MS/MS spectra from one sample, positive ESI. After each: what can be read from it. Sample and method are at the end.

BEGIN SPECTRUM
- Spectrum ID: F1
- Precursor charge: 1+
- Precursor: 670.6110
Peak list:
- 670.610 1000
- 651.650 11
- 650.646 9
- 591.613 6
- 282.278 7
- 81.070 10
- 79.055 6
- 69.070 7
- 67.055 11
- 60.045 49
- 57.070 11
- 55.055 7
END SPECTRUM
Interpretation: Lipid Cer 42:2;O2 (C42H81NO3, [M+Na]+); chains and positions are not fixed. This ion alone may not settle the call. It comes off at 323 s.
Peak formulas, by exact mass: 670.610 precursor; 81.070 C6H9+; 79.055 C6H7+; 69.070 C5H9+; 67.055 C5H7+; 60.045 C2H6NO+; 57.070 C4H9+; 55.055 C4H7+

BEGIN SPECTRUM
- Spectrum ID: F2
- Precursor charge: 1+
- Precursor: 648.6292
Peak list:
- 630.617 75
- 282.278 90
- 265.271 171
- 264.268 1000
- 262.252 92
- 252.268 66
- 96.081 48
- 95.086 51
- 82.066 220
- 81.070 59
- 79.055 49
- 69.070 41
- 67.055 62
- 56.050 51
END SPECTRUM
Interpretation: ceramide; Cer 18:1;O2/24:1; C42H81NO3; [M+H]+. It comes off at 324 s.
Peak formulas, by exact mass: 630.617 C42H80NO2+; 282.278 C18H36NO+; 264.268 C18H34N+; 262.252 C18H32N+; 252.268 C17H34N+; 96.081 C6H10N+; 95.086 C7H11+; 82.066 C5H8N+; 81.070 C6H9+; 79.055 C6H7+; 69.070 C5H9+; 67.055 C5H7+; 56.050 C3H6N+

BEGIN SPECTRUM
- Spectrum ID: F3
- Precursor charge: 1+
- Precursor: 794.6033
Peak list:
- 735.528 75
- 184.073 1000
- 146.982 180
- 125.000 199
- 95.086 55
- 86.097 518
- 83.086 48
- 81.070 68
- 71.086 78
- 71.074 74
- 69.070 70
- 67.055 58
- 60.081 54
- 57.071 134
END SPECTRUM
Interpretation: Composition C44H86NNaO7P+; not identified further. Likely class: Glycerophospholipids. This ion alone may not settle the call. It comes off at 324 s.
Peak formulas, by exact mass: 735.528 C41H77NaO7P+; 146.982 C2H5NaO4P+; 95.086 C7H11+; 86.097 C5H12N+; 83.086 C6H11+; 81.070 C6H9+; 71.086 C5H11+; 69.070 C5H9+; 67.055 C5H7+; 60.081 C3H10N+; 57.071 C4H9+

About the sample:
Source: Mus musculus
Mass spectrometer: Q Exactive Plus
Time: 10 days of treatment
Treatment: carnitine
Material: large intestine tissue
Health: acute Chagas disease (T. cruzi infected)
Intestine segment position: A
Data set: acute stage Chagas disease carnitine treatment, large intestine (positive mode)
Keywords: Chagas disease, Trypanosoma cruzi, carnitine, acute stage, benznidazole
